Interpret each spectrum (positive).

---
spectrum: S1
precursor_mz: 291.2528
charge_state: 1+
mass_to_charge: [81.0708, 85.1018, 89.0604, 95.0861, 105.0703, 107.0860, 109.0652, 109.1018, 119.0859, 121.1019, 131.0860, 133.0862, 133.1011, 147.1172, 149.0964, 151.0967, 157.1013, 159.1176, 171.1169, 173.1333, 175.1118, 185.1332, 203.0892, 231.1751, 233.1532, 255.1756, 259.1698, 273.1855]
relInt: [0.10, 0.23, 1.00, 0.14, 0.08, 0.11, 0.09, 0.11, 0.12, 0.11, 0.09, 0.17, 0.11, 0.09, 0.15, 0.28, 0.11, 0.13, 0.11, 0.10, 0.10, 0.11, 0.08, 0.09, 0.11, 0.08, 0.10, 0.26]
label: ["C6H9+", "C6H13+", null, "C7H11+ (loss of C9H24O4)", "C8H9+ (loss of C8H26O4)", "C8H11+ (loss of C8H24O4)", "C7H9O+ (loss of C9H26O3)", "C8H13+ (loss of C8H22O4)", "C9H11+ (loss of C7H24O4)", "C9H13+ (loss of C7H22O4)", null, null, "C10H13+ (loss of C6H22O4)", "C11H15+ (loss of C5H20O4)", null, "C6H15O4+ (loss of C10H20)", null, null, null, null, null, null, null, null, null, null, null, null]
Result: Likely formula C16H34O4 ([M+H]+, ion C16H35O4+). Confidence 0.97. Elutes at 622 s.
Candidates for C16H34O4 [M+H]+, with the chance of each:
0.26 2-[2-(2-decoxyethoxy)ethoxy]ethanol, CCCCCCCCCCOCCOCCOCCO
0.04 2-[2-[2-(8-methylnonoxy)ethoxy]ethoxy]ethanol, CC(C)CCCCCCCOCCOCCOCCO
0.70 not listed

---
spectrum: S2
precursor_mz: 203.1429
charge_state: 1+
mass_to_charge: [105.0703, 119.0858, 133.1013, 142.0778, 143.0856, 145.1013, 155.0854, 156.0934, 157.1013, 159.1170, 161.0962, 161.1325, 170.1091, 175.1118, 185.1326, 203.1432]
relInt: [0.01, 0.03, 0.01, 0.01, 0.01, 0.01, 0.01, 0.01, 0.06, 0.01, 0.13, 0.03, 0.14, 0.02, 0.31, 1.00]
label: [null, "C9H11+ (loss of C5H8O)", null, null, "C11H11+ (loss of C3H8O)", null, null, null, null, "C12H15+ (loss of C2H4O)", "C11H13O+ (loss of C3H6)", "C12H17+ (loss of C2H2O)", "C13H14+•", "C12H15O+ (loss of C2H4)", "C14H17+ (loss of H2O)", "C14H19O+ (precursor)"]
Result: Ion formula C14H19O+; adduct and structure open. Confidence 1.00. Elutes at 622 s.

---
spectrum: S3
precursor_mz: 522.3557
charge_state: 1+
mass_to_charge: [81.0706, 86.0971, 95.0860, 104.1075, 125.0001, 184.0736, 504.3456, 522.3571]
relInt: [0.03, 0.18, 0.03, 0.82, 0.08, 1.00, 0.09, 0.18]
label: [null, "C5H12N+", null, "C5H14NO+", "C2H6O4P+", "C5H15NO4P+", "C26H51NO6P+ (loss of H2O)", "C26H53NO7P+ (precursor)"]
Result: Lipid: LPC 18:1 (C26H52NO7P, [M+H]+). Double-bond position and branching are not determined. Elutes at 622 s.

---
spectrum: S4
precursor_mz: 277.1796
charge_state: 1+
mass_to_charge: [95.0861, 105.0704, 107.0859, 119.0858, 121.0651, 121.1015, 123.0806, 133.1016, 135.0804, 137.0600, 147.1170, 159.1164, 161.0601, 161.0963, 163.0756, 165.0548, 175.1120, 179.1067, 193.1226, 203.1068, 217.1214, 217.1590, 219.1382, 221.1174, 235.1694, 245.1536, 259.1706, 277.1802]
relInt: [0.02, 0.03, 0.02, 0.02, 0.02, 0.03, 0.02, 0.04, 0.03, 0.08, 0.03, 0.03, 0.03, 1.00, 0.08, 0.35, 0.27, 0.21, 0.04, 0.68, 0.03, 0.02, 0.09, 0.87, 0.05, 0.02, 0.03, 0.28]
label: [null, null, null, null, null, null, null, null, null, "C8H9O2+ (loss of C9H16O)", null, null, null, "C11H13O+ (loss of C6H12O2)", "C10H11O2+ (loss of C7H14O)", "C9H9O3+ (loss of C8H16)", "C12H15O+ (loss of C5H10O2)", "C11H15O2+ (loss of C6H10O)", "C12H17O2+ (loss of C5H8O)", "C13H15O2+ (loss of C4H10O)", null, null, "C14H19O2+ (loss of C3H6O)", "C13H17O3+ (loss of C4H8)", "C15H23O2+ (loss of C2H2O)", null, null, "C17H25O3+ (precursor)"]
Result: Ion formula C17H25O3+; adduct and structure open. Confidence 1.00. Elutes at 623 s.

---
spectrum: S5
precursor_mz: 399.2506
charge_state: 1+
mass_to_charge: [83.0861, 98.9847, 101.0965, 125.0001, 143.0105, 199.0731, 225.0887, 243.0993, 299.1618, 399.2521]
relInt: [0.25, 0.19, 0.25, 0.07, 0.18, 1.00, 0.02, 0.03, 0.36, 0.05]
label: ["C6H11+", "H4O4P+", "C6H13O+ (piece *CCOCCCC)", "C2H6O4P+", "C2H8O5P+", "C6H16O5P+", "C8H18O5P+ (loss of C10H22O2)", "C8H20O6P+ (loss of C10H20O)", "C12H28O6P+ (piece *OP(=O)(OCCOCCCC)OCCOCCCC)", "C18H40O7P+ (precursor)"]
Result: [M+H]+, C18H39O7P, CCCCOCCOP(=O)(OCCOCCCC)OCCOCCCC, Tri(butoxyethyl)phosphate [level 2] Regioisomers cannot be ruled out by MS2. Elutes at 624 s.

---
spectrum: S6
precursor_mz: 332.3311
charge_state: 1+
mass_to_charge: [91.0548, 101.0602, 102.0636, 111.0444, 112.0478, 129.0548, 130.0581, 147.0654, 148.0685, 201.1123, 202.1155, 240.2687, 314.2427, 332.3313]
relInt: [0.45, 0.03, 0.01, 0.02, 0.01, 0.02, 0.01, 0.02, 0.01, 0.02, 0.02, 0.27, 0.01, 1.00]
label: ["C7H7+", null, null, null, null, null, null, null, null, null, null, "C16H34N+ (loss of C7H8)", null, "C23H42N+ (precursor)"]
Result: Benzyl-dimethyl-tetradecylammonium, CCCCCCCCCCCCCC[N+](C)(C)Cc1ccccc1 or a close isomer (C23H42N, [M]+). Confidence 0.96. Elutes at 627 s.
Candidates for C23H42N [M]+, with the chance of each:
0.96 Benzyl-dimethyl-tetradecylammonium, CCCCCCCCCCCCCC[N+](C)(C)Cc1ccccc1
0.04 not listed

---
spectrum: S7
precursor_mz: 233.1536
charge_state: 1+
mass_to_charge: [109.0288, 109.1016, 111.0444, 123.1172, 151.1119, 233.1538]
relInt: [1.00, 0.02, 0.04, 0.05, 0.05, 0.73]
label: ["C6H5O2+ (loss of C9H16)", null, "C6H7O2+ (loss of C9H14)", "C9H15+ (loss of C6H6O2)", "C10H15O+ (loss of C5H6O)", "C15H21O2+ (precursor)"]
Result: Ion formula C15H21O2+; adduct and structure open. Confidence 1.00. Elutes at 628 s.

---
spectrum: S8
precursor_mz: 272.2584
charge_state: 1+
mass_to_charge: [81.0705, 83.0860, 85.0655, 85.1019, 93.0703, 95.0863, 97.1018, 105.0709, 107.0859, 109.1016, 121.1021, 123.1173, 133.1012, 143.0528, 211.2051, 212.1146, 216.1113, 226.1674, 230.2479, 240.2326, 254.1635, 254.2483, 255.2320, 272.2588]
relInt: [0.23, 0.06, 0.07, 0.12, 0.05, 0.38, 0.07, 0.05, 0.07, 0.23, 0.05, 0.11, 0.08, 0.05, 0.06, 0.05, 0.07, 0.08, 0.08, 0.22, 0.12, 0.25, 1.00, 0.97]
label: ["C6H9+ (loss of C10H25NO2)", "C6H11+ (loss of C10H23NO2)", "C5H9O+ (loss of C11H25NO)", "C6H13+ (loss of C10H21NO2)", "C7H9+ (loss of C9H25NO2)", "C7H11+ (loss of C9H23NO2)", "C7H13+ (loss of C9H21NO2)", "C8H9+ (loss of C8H25NO2)", "C8H11+ (loss of C8H23NO2)", "C8H13+ (loss of C8H21NO2)", "C9H13+ (loss of C7H21NO2)", "C9H15+ (loss of C7H19NO2)", "C10H13+ (loss of C6H21NO2)", null, null, null, null, null, "C14H32NO+ (loss of C2H2O)", "C15H30NO+ (loss of CH4O)", null, "C16H32NO+ (loss of H2O)", "C16H31O2+ (loss of NH3)", "C16H34NO2+ (precursor)"]
Result: Ion formula C16H34NO2+; adduct and structure open. Class: Organonitrogen compounds. Confidence 1.00. Elutes at 628 s.

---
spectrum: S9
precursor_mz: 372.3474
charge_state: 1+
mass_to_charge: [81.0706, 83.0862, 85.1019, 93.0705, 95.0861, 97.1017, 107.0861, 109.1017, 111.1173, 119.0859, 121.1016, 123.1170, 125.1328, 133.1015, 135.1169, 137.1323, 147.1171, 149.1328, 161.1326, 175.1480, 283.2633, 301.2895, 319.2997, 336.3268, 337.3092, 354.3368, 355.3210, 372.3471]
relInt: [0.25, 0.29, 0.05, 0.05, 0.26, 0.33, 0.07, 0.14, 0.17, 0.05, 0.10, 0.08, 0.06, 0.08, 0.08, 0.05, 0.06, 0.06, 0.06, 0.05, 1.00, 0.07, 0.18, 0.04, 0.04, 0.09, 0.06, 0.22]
label: ["C6H9+", "C6H11+", "C6H13+", "C7H9+", "C7H11+", "C7H13+", "C8H11+", "C8H13+", "C8H15+", "C9H11+", "C9H13+", "C9H15+", "C9H17+", "C10H13+", "C10H15+", "C10H17+", "C11H15+", "C11H17+", "C12H17+", "C13H19+ (loss of C9H27NO3)", "C18H35O2+ (loss of C4H11NO)", "C22H37+ (loss of H9NO3)", "C22H39O+ (loss of 2 H2O + NH3)", "C22H42NO+ (loss of 2 H2O)", null, "C22H44NO2+ (loss of H2O)", "C22H43O3+ (loss of NH3)", "C22H46NO3+ (precursor)"]
Result: Ion formula C22H46NO3+; adduct and structure open. Confidence 0.94. Elutes at 629 s.

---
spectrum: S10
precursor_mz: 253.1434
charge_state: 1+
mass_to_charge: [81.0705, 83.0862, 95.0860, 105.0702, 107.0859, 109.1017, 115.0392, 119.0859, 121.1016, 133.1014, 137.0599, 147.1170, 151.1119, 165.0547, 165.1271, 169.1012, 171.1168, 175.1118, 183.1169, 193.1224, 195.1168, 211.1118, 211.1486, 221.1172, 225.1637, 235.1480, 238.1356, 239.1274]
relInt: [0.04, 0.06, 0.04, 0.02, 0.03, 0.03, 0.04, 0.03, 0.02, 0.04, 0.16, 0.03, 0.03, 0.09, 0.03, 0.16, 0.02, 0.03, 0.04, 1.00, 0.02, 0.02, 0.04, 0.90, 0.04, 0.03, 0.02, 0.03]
label: ["C6H9+ (loss of C8H12O4)", "C6H11+ (loss of C8H10O4)", "C7H11+ (loss of C7H10O4)", null, null, null, "C5H7O3+ (loss of C9H14O)", null, null, null, "C8H9O2+ (loss of C6H12O2)", null, null, "C9H9O3+ (loss of C5H12O)", null, "C13H13+ (loss of CH8O4)", null, null, null, "C12H17O2+ (loss of C2H4O2)", null, null, null, "C13H17O3+ (loss of CH4O)", null, null, null, null]
Result: Likely formula C14H20O4 ([M+H]+, ion C14H21O4+). Confidence 0.96. Elutes at 632 s.
Candidates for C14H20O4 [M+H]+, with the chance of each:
0.09 COC(=O)CCC(=O)C1=C(C)C(=O)CCC1(C)C (in silico)
0.07 COC(=O)C1(C)CC2C(=O)CC1(C)C(=O)C2(C)C
0.84 not listed

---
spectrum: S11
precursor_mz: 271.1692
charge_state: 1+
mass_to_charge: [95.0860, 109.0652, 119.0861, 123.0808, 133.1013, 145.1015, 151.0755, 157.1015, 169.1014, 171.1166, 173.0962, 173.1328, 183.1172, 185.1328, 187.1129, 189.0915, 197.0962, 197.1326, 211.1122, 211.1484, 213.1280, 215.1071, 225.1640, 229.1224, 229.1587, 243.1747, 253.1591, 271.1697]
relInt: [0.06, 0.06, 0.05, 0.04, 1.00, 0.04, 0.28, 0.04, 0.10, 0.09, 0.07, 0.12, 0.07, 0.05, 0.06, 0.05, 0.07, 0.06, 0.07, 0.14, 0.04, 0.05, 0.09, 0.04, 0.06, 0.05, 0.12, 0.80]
label: ["C7H11+ (loss of C11H12O2)", "C7H9O+ (loss of C11H14O)", "C9H11+ (loss of C9H12O2)", "C8H11O+ (loss of C10H12O)", "C10H13+ (loss of C8H10O2)", null, "C9H11O2+ (loss of C9H12)", null, "C13H13+ (loss of C5H10O2)", "C13H15+ (loss of C5H8O2)", null, "C13H17+ (loss of C5H6O2)", "C14H15+ (loss of C4H8O2)", "C14H17+ (loss of C4H6O2)", "C13H15O+ (loss of C5H8O)", "C12H13O2+ (loss of C6H10)", "C14H13O+ (loss of C4H10O)", "C15H17+ (loss of C3H6O2)", "C15H15O+ (loss of C3H8O)", "C16H19+ (loss of C2H4O2)", "C15H17O+ (loss of C3H6O)", "C14H15O2+ (loss of C4H8)", "C17H21+ (loss of CH2O2)", null, "C16H21O+ (loss of C2H2O)", "C17H23O+ (loss of CO)", "C18H21O+ (loss of H2O)", "C18H23O2+ (precursor)"]
Result: Ion formula C18H23O2+; adduct and structure open. Confidence 1.00. Elutes at 632 s.

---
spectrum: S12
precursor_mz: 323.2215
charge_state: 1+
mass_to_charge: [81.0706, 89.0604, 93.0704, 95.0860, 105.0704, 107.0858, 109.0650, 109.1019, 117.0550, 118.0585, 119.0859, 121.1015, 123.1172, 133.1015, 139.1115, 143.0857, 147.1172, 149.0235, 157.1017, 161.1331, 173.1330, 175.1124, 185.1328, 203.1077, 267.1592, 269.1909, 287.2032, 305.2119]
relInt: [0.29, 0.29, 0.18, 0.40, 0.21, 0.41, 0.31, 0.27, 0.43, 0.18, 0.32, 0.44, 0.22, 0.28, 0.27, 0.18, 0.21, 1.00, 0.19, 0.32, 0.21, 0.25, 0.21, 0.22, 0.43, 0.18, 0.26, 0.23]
label: ["C6H9+", null, "C7H9+", "C7H11+", "C8H9+", "C8H11+", "C7H9O+", "C8H13+", "C5H9O3+", null, "C9H11+", "C9H13+", "C9H15+", "C10H13+ (loss of C9H18O4)", "C9H15O+ (loss of C10H16O3)", "C11H11+ (loss of C8H20O4)", "C11H15+ (loss of C8H16O4)", "C8H5O3+ (loss of C11H26O)", null, "C12H17+ (loss of C7H14O4)", "C13H17+ (loss of C6H14O4)", "C12H15O+ (loss of C7H16O3)", null, null, "C15H23O4+ (loss of C4H8)", "C19H25O+ (loss of 3 H2O)", null, "C19H29O3+ (loss of H2O)"]
Result: Ion formula C19H31O4+; adduct and structure open. Confidence 1.00. Elutes at 634 s.

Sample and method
Source given for the study: environmental samples
Acquired on: Q Exactive
Preparation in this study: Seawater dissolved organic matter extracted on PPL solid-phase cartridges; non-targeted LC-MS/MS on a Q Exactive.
Extract: PPL solid-phase extraction
Setting: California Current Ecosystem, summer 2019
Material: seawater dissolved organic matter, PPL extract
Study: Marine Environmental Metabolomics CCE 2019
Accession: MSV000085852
